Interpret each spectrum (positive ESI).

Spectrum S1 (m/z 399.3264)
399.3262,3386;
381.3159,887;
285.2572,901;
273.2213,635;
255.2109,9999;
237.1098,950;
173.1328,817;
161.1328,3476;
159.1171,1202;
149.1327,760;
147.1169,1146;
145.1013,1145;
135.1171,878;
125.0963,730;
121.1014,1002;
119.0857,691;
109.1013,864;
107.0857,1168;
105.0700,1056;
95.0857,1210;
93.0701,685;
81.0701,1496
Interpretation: The ion is C27H43O2+. Retention 531 s.
Fragment ions: 81.0701 C6H9+; 93.0701 C7H9+; 95.0857 C7H11+; 105.0700 C8H9+; 107.0857 C8H11+; 109.1013 C8H13+; 119.0857 C9H11+; 121.1014 C9H13+; 125.0963 C8H13O+; 135.1171 C10H15+; 145.1013 C11H13+; 147.1169 C11H15+; 149.1327 C11H17+; 159.1171 C12H15+; 161.1328 C12H17+; 173.1328 C13H17+; 255.2109 C19H27+ (C8H16O2 lost); 273.2213 C19H29O+ (C8H14O lost); 285.2572 C21H33+ (C6H10O2 lost); 381.3159 C27H41O+ (H2O lost); 399.3262 precursor

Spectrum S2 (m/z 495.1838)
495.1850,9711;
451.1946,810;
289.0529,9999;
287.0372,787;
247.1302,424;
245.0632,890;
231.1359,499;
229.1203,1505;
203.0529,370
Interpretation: C22H32NaO11+; most likely C22H32O11 as [M+Na]+. No structure assigned. Retention 531 s.
Fragment ions: 229.1203 C13H18NaO2+; 231.1359 C13H20NaO2+; 245.0632 C8H14NaO7+; 247.1302 C13H20NaO3+; 287.0372 C9H12NaO9+; 289.0529 C9H14NaO9+; 451.1946 C21H32NaO9+ (CO2 lost); 495.1850 precursor

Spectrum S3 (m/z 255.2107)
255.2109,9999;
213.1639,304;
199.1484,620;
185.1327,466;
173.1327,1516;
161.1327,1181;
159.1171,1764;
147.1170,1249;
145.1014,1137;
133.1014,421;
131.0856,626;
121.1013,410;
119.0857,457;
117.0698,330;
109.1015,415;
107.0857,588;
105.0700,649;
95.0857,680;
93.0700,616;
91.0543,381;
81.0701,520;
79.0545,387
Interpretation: The ion is C19H27+. Possibly an in-source product of S1. Retention 531 s.
Fragment ions: 79.0545 C6H7+ (C13H20 lost); 81.0701 C6H9+ (C13H18 lost); 91.0543 C7H7+ (C12H20 lost); 93.0700 C7H9+ (C12H18 lost); 95.0857 C7H11+ (C12H16 lost); 105.0700 C8H9+ (C11H18 lost); 107.0857 C8H11+ (C11H16 lost); 109.1015 C8H13+ (C11H14 lost); 117.0698 C9H9+ (C10H18 lost); 119.0857 C9H11+ (C10H16 lost); 121.1013 C9H13+ (C10H14 lost); 131.0856 C10H11+ (C9H16 lost); 133.1014 C10H13+ (C9H14 lost); 145.1014 C11H13+ (C8H14 lost); 147.1170 C11H15+ (C8H12 lost); 159.1171 C12H15+ (C7H12 lost); 161.1327 C12H17+ (C7H10 lost); 173.1327 C13H17+ (C6H10 lost); 185.1327 C14H17+ (C5H10 lost); 199.1484 C15H19+ (C4H8 lost); 213.1639 C16H21+ (C3H6 lost); 255.2109 precursor

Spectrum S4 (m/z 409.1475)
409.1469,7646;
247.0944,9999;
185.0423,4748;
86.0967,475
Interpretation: C18H26NaO9+; most likely C18H26O9 as [M+Na]+. No structure assigned. Retention 532 s.
Fragment ions: 185.0423 C6H10NaO5+; 247.0944 C12H16NaO4+ (C6H10O5 lost); 409.1469 precursor

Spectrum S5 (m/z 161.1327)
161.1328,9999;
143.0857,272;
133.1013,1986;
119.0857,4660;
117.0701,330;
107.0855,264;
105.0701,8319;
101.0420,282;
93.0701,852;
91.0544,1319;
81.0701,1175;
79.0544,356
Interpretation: The ion is C12H17+. Co-elutes with S1, which gives this ion as a fragment: possibly formed in the source. Retention 532 s.
Fragment ions: 79.0544 C6H7+ (C6H10 lost); 81.0701 C6H9+ (C6H8 lost); 91.0544 C7H7+ (C5H10 lost); 93.0701 C7H9+ (C5H8 lost); 105.0701 C8H9+ (C4H8 lost); 119.0857 C9H11+ (C3H6 lost); 133.1013 C10H13+ (C2H4 lost); 161.1328 precursor

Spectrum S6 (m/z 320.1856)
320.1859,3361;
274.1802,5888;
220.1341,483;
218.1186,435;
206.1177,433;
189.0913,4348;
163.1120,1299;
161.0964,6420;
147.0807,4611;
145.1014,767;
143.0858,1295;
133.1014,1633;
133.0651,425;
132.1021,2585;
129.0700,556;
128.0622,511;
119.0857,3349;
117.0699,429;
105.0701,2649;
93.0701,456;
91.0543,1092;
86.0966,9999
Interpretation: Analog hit: JA-L-Ile | CCC=CCC1C(=O)CCC1CC(=O)NC(C(=O)O)C(C)CC | [M+H]+ | delta -4.0313 | -H4. Likely C18H25NO4, observed as [M+H]+. Treat the relationship as a lead only. Retention 532 s.
Fragment ions: 86.0966 C5H12N+; 91.0543 C7H7+; 93.0701 C7H9+; 105.0701 C8H9+; 117.0699 C9H9+; 119.0857 C9H11+; 129.0700 C10H9+ (C8H17NO4 lost); 132.1021 C6H14NO2+ (C12H12O2 lost); 133.1014 C10H13+ (C8H13NO4 lost); 143.0858 C11H11+ (C7H15NO4 lost); 147.0807 C10H11O+ (C8H15NO3 lost); 161.0964 C11H13O+ (C7H13NO3 lost); 189.0913 C12H13O2+ (C6H13NO2 lost); 206.1177 C12H16NO2+ (C6H10O2 lost); 218.1186 C13H16NO2+ (C5H10O2 lost); 274.1802 C17H24NO2+ (CH2O2 lost); 320.1859 precursor

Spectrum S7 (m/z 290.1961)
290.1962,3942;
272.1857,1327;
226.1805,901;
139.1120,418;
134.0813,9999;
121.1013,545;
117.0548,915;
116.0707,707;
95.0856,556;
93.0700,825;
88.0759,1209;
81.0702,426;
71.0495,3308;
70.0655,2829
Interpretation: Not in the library, but it fragments like 3-hydroxynonanoyl proline (CCCCCCC(O)CC(=O)N1CCCC1C(=O)O) offset by +18.0106 = +H2O. That gives C14H28NO5+. The scaffold is a hypothesis. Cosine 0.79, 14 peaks. Retention 534 s.
Fragment ions: 70.0655 C4H8N+; 81.0702 C6H9+; 88.0759 C4H10NO+; 93.0700 C7H9+ (C7H19NO5 lost); 95.0856 C7H11+ (C7H17NO5 lost); 116.0707 C5H10NO2+ (C9H18O3 lost); 121.1013 C9H13+ (C5H15NO5 lost); 134.0813 C5H12NO3+ (C9H16O2 lost); 139.1120 C9H15O+ (C5H13NO4 lost); 226.1805 C13H24NO2+ (CH2O2 + H2O lost); 272.1857 C14H26NO4+ (H2O lost); 290.1962 precursor

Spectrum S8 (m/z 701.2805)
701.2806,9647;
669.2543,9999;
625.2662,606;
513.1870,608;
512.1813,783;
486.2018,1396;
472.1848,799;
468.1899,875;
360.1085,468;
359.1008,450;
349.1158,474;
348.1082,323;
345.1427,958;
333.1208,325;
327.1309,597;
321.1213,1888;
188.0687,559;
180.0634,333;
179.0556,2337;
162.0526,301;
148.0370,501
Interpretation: C35H42N4NaO10+; most likely C35H42N4O10 as [M+Na]+. No structure assigned. Retention 536 s.
Candidates for C35H42N4O10 [M+Na]+, with the chance of each: 0.40 Hv-NCC-1, COC(=O)C1C(=O)c2c([nH]c(Cc3[nH]c(C=O)c(C)c3CCO)c2C)C1c1[nH]c(CC2NC(=O)C(C(O)CO)=C2C)c(C)c1CCC(=O)O; 0.60 something else
Fragment ions: 148.0370 C6H7NNaO2+; 179.0556 C6H11O6+; 188.0687 C9H11NNaO2+; 321.1213 C17H18N2NaO3+; 345.1427 C16H22N2NaO5+; 359.1008 C19H16N2NaO4+; 360.1085 C18H18NO7+; 468.1899 C26H27N3NaO4+; 472.1848 C25H27N3NaO5+; 669.2543 C34H38N4NaO9+ (CH4O lost); 701.2806 precursor

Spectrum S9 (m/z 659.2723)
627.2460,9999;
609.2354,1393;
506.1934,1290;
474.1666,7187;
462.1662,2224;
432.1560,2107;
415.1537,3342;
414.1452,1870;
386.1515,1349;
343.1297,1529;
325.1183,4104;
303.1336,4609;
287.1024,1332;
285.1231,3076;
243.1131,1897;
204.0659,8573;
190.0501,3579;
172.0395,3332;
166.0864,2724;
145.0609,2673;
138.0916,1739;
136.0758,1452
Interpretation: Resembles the [M+H]+ spectrum of Ep-PxB-6 (C=CC1=C(C)C(=Cc2[nH]c(C3c4[nH]c(Cc5[nH]c(C=O)c(C)c5CCO)c(C)c4C(=O)C3C(=O)OC)c(CCC(=O)O)c2C)NC1=O, m/z 643.2762); the precursor differs by +O. So [M+H]+ of C35H38N4O9. Reads as an extra oxygen (hydroxylated or oxidized form). The link is tentative. Retention 539 s.
Fragment ions: 136.0758 C8H10NO+; 138.0916 C8H12NO+; 166.0864 C9H12NO2+; 172.0395 C10H6NO2+; 190.0501 C10H8NO3+; 204.0659 C11H10NO3+; 243.1131 C14H15N2O2+; 285.1231 C16H17N2O3+; 287.1024 C15H15N2O4+; 303.1336 C16H19N2O4+; 325.1183 C18H17N2O4+; 343.1297 C18H19N2O5+; 386.1515 C23H20N3O3+; 414.1452 C24H20N3O4+; 415.1537 C26H23O5+; 432.1560 C24H22N3O5+; 462.1662 C25H24N3O6+ (C10H15NO3 lost); 474.1666 C26H24N3O6+ (C9H15NO3 lost); 506.1934 C27H28N3O7+ (C8H11NO2 lost); 609.2354 C34H33N4O7+ (CH6O2 lost); 627.2460 C34H35N4O8+ (CH4O lost)

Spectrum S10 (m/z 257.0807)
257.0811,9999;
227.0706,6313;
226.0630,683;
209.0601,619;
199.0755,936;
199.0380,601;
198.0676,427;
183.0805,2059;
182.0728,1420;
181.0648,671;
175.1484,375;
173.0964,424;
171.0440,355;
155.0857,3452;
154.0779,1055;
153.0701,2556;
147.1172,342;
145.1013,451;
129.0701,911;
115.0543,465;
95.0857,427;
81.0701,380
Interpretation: The ion is C15H13O4+. Retention 541 s.
Fragment ions: 115.0543 C9H7+ (C6H6O4 lost); 129.0701 C10H9+ (C5H4O4 lost); 153.0701 C12H9+ (C3H4O4 lost); 154.0779 C12H10+•; 155.0857 C12H11+ (C3H2O4 lost); 171.0440 C11H7O2+ (C4H6O2 lost); 173.0964 C12H13O+ (C3O3 lost); 181.0648 C13H9O+ (C2H4O3 lost); 182.0728 C13H10O+•; 183.0805 C13H11O+ (C2H2O3 lost); 199.0755 C13H11O2+ (C2H2O2 lost); 209.0601 C14H9O2+ (CH4O2 lost); 226.0630 C14H10O3+•; 227.0706 C14H11O3+ (CH2O lost); 257.0811 precursor

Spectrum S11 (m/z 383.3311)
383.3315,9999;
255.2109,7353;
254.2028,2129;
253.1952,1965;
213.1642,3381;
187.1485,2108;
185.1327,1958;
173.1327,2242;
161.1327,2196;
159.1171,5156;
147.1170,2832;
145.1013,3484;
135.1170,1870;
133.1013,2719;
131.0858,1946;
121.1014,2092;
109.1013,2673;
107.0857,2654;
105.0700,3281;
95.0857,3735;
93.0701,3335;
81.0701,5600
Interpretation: The ion is C27H43O+. Retention 542 s.
Fragment ions: 81.0701 C6H9+; 93.0701 C7H9+; 95.0857 C7H11+; 105.0700 C8H9+; 107.0857 C8H11+; 109.1013 C8H13+; 121.1014 C9H13+; 131.0858 C10H11+; 133.1013 C10H13+; 135.1170 C10H15+; 145.1013 C11H13+; 147.1170 C11H15+; 159.1171 C12H15+; 161.1327 C12H17+; 173.1327 C13H17+; 185.1327 C14H17+ (C13H26O lost); 187.1485 C14H19+ (C13H24O lost); 213.1642 C16H21+ (C11H22O lost); 253.1952 C19H25+ (C8H18O lost); 254.2028 C19H26+•; 255.2109 C19H27+ (C8H16O lost); 383.3315 precursor

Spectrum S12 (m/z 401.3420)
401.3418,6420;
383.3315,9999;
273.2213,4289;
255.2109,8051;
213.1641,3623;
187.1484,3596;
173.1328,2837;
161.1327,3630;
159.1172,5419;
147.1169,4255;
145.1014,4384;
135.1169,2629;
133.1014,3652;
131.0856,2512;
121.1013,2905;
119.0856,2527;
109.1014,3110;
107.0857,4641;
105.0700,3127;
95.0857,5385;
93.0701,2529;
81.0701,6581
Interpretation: The ion is C27H45O2+. Retention 543 s.
Fragment ions: 81.0701 C6H9+; 93.0701 C7H9+; 95.0857 C7H11+; 105.0700 C8H9+; 107.0857 C8H11+; 109.1014 C8H13+; 119.0856 C9H11+; 121.1013 C9H13+; 131.0856 C10H11+; 133.1014 C10H13+; 135.1169 C10H15+; 145.1014 C11H13+; 147.1169 C11H15+; 159.1172 C12H15+; 161.1327 C12H17+; 173.1328 C13H17+; 187.1484 C14H19+; 213.1641 C16H21+ (C11H24O2 lost); 255.2109 C19H27+ (C8H18O2 lost); 273.2213 C19H29O+ (C8H16O lost); 383.3315 C27H43O+ (H2O lost); 401.3418 precursor

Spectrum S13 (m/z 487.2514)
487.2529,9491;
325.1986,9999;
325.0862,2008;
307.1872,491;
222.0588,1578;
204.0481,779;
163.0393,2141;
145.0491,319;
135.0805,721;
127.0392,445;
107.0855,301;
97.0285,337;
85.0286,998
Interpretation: C22H40NaO10+; most likely C22H40O10 as [M+Na]+. No structure assigned. Retention 546 s.
Fragment ions: 85.0286 C4H5O2+; 127.0392 C6H7O3+; 135.0805 C9H11O+; 163.0393 C9H7O3+; 307.1872 C16H28NaO4+ (C6H12O6 lost); 325.1986 C16H30NaO5+ (C6H10O5 lost); 487.2529 precursor

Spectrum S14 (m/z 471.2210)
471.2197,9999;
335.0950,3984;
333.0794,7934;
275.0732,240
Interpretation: C21H36NaO10+; most likely C21H36O10 as [M+Na]+. No structure assigned. Retention 547 s.
Candidates for C21H36O10 [M+Na]+, with the chance of each: 0.09 CC(C)=CCCC(C)=CCOC1OC(COC2OC(CO)C(O)C2O)C(O)C(O)C1O; 0.06 Linalyl beta-vicianoside, C=CC(C)(CCC=C(C)C)OC1OC(COC2OCC(O)C(O)C2O)C(O)C(O)C1O; 0.05 C=CC(C)(CCC=C(C)C)OC1OC(COC2OC(CO)C(O)C2O)C(O)C(O)C1O; 0.04 C=CC(C)(CCC=C(C)C)OC1OC(COC2OCC(O)(CO)C2O)C(O)C(O)C1O; 0.76 something else
Fragment ions: 333.0794 C11H18NaO10+ (C10H18 lost); 335.0950 C11H20NaO10+ (C10H16 lost); 471.2197 precursor

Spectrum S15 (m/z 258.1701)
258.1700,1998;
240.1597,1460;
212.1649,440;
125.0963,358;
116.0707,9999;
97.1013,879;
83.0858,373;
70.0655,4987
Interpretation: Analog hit: 3-hydroxyundecanoyl proline | CCCCCCCCC(O)CC(=O)N1CCCC1C(=O)O | [M+H]+ | delta -42.0470 | -C3H6. That gives C13H23NO4 ([M+H]+). Most simply C3H6 fewer (shorter chain), position undetermined. Retention 547 s.
Fragment ions: 70.0655 C4H8N+ (C9H16O4 lost); 83.0858 C6H11+ (C7H13NO4 lost); 97.1013 C7H13+ (C6H11NO4 lost); 116.0707 C5H10NO2+ (C8H14O2 lost); 125.0963 C8H13O+ (C5H11NO3 lost); 212.1649 C12H22NO2+ (CH2O2 lost); 240.1597 C13H22NO3+ (H2O lost); 258.1700 precursor

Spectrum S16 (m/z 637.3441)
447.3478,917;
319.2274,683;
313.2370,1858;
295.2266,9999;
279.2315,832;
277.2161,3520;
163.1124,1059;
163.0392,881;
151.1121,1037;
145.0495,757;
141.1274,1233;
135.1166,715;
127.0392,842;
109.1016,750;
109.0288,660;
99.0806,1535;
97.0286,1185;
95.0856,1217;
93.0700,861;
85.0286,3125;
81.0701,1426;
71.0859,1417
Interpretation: The ion is C30H53O14+. Retention 549 s.
Fragment ions: 71.0859 C5H11+; 81.0701 C6H9+; 85.0286 C4H5O2+; 93.0700 C7H9+; 95.0856 C7H11+; 97.0286 C5H5O2+; 99.0806 C6H11O+; 109.0288 C6H5O2+; 109.1016 C8H13+; 127.0392 C6H7O3+; 135.1166 C10H15+; 141.1274 C9H17O+; 145.0495 C6H9O4+; 151.1121 C10H15O+; 163.0392 C9H7O3+; 163.1124 C11H15O+; 277.2161 C18H29O2+; 279.2315 C18H31O2+; 295.2266 C18H31O3+; 313.2370 C18H33O4+; 319.2274 C20H31O3+; 447.3478 C28H47O4+ (C2H6O10 lost)

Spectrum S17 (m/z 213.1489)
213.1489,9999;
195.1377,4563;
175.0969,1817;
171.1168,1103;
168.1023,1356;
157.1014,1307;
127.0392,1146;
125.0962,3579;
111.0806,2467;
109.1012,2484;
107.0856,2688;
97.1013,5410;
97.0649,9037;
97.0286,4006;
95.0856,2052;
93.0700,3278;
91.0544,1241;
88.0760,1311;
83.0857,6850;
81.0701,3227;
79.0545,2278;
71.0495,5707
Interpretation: The ion is C12H21O3+. Retention 550 s.
Fragment ions: 71.0495 C4H7O+ (C8H14O2 lost); 79.0545 C6H7+ (C6H14O3 lost); 81.0701 C6H9+ (C6H12O3 lost); 83.0857 C6H11+ (C6H10O3 lost); 91.0544 C7H7+ (C5H14O3 lost); 93.0700 C7H9+ (C5H12O3 lost); 95.0856 C7H11+ (C5H10O3 lost); 97.0286 C5H5O2+ (C7H16O lost); 97.0649 C6H9O+ (C6H12O2 lost); 97.1013 C7H13+ (C5H8O3 lost); 107.0856 C8H11+ (C4H10O3 lost); 109.1012 C8H13+ (C4H8O3 lost); 111.0806 C7H11O+ (C5H10O2 lost); 125.0962 C8H13O+ (C4H8O2 lost); 127.0392 C6H7O3+ (C6H14 lost); 195.1377 C12H19O2+ (H2O lost); 213.1489 precursor

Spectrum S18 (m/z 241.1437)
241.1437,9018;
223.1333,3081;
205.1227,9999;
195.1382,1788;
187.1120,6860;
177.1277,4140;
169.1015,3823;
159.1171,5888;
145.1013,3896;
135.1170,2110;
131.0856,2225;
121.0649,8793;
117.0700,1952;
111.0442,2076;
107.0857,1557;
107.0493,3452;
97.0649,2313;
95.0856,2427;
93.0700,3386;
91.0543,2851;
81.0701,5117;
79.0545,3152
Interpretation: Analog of Isolactarorufin (CC1(C)CC2C(C1)C(C)(O)C13CC1(COC3=O)C2O); mass difference -26.0157, -C2H2. Ion C13H21O4+, neutral C13H20O4. The link is tentative. Retention 552 s.
Fragment ions: 79.0545 C6H7+ (C7H14O4 lost); 81.0701 C6H9+ (C7H12O4 lost); 91.0543 C7H7+ (C6H14O4 lost); 93.0700 C7H9+ (C6H12O4 lost); 95.0856 C7H11+ (C6H10O4 lost); 107.0493 C7H7O+ (C6H14O3 lost); 107.0857 C8H11+ (C5H10O4 lost); 117.0700 C9H9+ (C4H12O4 lost); 121.0649 C8H9O+ (C5H12O3 lost); 131.0856 C10H11+ (C3H10O4 lost); 135.1170 C10H15+ (C3H6O4 lost); 145.1013 C11H13+ (C2H8O4 lost); 159.1171 C12H15+ (CH6O4 lost); 169.1015 C13H13+ (H8O4 lost); 177.1277 C12H17O+ (CH2O2 + H2O lost); 187.1120 C13H15O+ (3 H2O lost); 195.1382 C12H19O2+ (CH2O2 lost); 205.1227 C13H17O2+ (2 H2O lost); 223.1333 C13H19O3+ (H2O lost); 241.1437 precursor

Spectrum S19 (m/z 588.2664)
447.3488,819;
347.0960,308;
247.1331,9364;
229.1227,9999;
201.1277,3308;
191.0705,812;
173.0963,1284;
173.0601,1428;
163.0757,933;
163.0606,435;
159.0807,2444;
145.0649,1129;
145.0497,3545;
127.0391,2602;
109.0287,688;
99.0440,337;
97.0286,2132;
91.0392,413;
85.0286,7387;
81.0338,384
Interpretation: C27H42NO13+; most likely C27H38O13 as [M+NH4]+. No structure assigned. Retention 553 s.
Fragment ions: 85.0286 C4H5O2+; 91.0392 C3H7O3+; 97.0286 C5H5O2+; 109.0287 C6H5O2+; 127.0391 C6H7O3+; 145.0497 C6H9O4+; 145.0649 C10H9O+; 159.0807 C11H11O+; 163.0606 C6H11O5+; 163.0757 C10H11O2+; 173.0601 C11H9O2+; 173.0963 C12H13O+; 191.0705 C11H11O3+; 201.1277 C14H17O+; 229.1227 C15H17O2+; 247.1331 C15H19O3+

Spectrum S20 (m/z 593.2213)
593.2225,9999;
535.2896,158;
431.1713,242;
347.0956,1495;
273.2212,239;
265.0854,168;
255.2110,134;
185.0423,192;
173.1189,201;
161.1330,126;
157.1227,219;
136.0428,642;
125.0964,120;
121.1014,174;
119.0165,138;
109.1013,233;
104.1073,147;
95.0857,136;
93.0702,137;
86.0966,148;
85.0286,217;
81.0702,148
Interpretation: C27H38NaO13+; most likely C27H38O13 as [M+Na]+. No structure assigned. Retention 553 s.
Fragment ions: 81.0702 C6H9+; 85.0286 C4H5O2+; 93.0702 C7H9+; 95.0857 C7H11+; 109.1013 C8H13+; 121.1014 C9H13+; 125.0964 C8H13O+; 157.1227 C9H17O2+; 161.1330 C12H17+; 185.0423 C6H10NaO5+; 255.2110 C19H27+; 265.0854 C17H13O3+; 273.2212 C19H29O+; 347.0956 C12H20NaO10+; 431.1713 C23H27O8+ (C4H11NaO5 lost); 593.2225 precursor

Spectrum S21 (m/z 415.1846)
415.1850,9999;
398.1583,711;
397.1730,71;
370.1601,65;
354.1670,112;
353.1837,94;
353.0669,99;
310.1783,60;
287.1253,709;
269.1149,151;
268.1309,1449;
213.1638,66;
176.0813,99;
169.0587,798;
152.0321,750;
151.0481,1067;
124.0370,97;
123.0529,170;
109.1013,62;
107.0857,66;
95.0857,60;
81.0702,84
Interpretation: C20H28N2NaO6+; most likely C20H28N2O6 as [M+Na]+. No structure assigned. Retention 553 s.
Candidates for C20H28N2O6 [M+Na]+, with the chance of each: 0.45 CC(C=CC1(O)C(C)=CC(=O)CC1(C)C)=CC(=O)NC(CCC(N)=O)C(=O)O; 0.55 something else
Fragment ions: 81.0702 C6H9+; 95.0857 C7H11+; 107.0857 C8H11+; 109.1013 C8H13+; 123.0529 C4H8N2NaO+; 124.0370 C4H7NNaO2+; 151.0481 C5H8N2NaO2+; 152.0321 C5H7NNaO3+; 169.0587 C5H10N2NaO3+; 213.1638 C16H21+; 268.1309 C15H19NNaO2+ (C5H9NO4 lost); 269.1149 C15H18NaO3+ (C5H10N2O3 lost); 310.1783 C18H25NNaO2+ (C2H3NO4 lost); 353.1837 C19H26N2NaO3+ (CH2O3 lost); 354.1670 C19H25NNaO4+ (CH3NO2 lost); 397.1730 C20H26N2NaO5+ (H2O lost); 398.1583 C20H25NNaO6+ (NH3 lost); 415.1850 precursor

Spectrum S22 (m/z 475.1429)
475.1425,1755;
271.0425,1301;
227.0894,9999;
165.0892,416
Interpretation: C18H28NaO13+; most likely C18H28O13 as [M+Na]+. No structure assigned. Retention 553 s.
Fragment ions: 165.0892 C8H14NaO2+; 227.0894 C9H16NaO5+; 271.0425 C9H12NaO8+; 475.1425 precursor

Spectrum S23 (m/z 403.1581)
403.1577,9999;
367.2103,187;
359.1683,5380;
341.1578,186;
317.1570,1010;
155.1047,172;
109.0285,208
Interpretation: C16H28NaO10+; most likely C16H28O10 as [M+Na]+. No structure assigned. Retention 556 s.
Fragment ions: 317.1570 C13H26NaO7+ (C3H2O3 lost); 359.1683 C15H28NaO8+ (CO2 lost); 403.1577 precursor

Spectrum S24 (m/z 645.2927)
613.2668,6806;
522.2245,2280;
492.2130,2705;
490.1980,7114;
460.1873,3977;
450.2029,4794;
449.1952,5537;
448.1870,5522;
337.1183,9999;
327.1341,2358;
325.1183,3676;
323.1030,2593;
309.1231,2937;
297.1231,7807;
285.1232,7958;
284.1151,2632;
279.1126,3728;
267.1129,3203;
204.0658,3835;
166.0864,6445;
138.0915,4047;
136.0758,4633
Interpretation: C35H41N4O8+; most likely C35H40N4O8 as [M+H]+. No structure assigned. Retention 556 s.
Candidates for C35H40N4O8 [M+H]+, with the chance of each: 0.30 C=CC1=C(C)C(Cc2[nH]c(C3c4[nH]c(Cc5[nH]c(C=O)c(C)c5CCO)c(C)c4C(=O)C3C(=O)OC)c(CCC(=O)O)c2C)NC1=O; 0.70 something else
Fragment ions: 136.0758 C8H10NO+; 138.0915 C8H12NO+; 166.0864 C9H12NO2+; 204.0658 C11H10NO3+; 267.1129 C16H15N2O2+; 279.1126 C17H15N2O2+; 284.1151 C16H16N2O3+•; 285.1232 C16H17N2O3+; 297.1231 C17H17N2O3+; 309.1231 C18H17N2O3+; 323.1030 C18H15N2O4+; 325.1183 C18H17N2O4+; 327.1341 C18H19N2O4+; 337.1183 C19H17N2O4+; 448.1870 C25H26N3O5+ (C10H15NO3 lost); 450.2029 C25H28N3O5+ (C10H13NO3 lost); 460.1873 C26H26N3O5+ (C9H15NO3 lost); 490.1980 C27H28N3O6+ (C8H13NO2 lost); 492.2130 C27H30N3O6+ (C8H11NO2 lost); 522.2245 C28H32N3O7+ (C7H9NO lost); 613.2668 C34H37N4O7+ (CH4O lost)

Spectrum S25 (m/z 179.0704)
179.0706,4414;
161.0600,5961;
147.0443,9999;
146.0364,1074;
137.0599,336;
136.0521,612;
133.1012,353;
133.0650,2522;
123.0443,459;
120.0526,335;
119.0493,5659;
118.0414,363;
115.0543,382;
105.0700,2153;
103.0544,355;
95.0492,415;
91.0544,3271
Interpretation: Neutral formula C10H10O3 ([M+H]+); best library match Coniferyl aldehyde, SMILES C(=O)C=Cc1ccc(O)c(OC)c1. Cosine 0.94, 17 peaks. Retention 557 s.
Fragment ions: 91.0544 C7H7+ benzyl/tropylium; 95.0492 C6H7O+ (C4H4O2 lost); 103.0544 C8H7+ (C2H4O3 lost); 105.0700 C8H9+ (C2H2O3 lost); 115.0543 C9H7+ (CH2O2 + H2O lost); 119.0493 C8H7O+ (C2H4O2 lost); 123.0443 C7H7O2+ from *c1ccc(O)c(OC)c1; 133.0650 C9H9O+ (CH2O2 lost); 137.0599 C8H9O2+ (C2H2O lost); 146.0364 C9H6O2+•; 147.0443 C9H7O2+ coumaroyl acylium; 161.0600 C10H9O2+ (H2O lost); 179.0706 precursor

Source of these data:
Organism listed for the study: Solanum lycopersicum
Mass spectrometer: Q Exactive
Preparation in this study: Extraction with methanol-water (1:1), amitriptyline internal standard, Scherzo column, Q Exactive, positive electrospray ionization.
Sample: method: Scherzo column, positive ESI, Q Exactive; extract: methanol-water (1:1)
Project: Tomato Endophyte Positive Mode
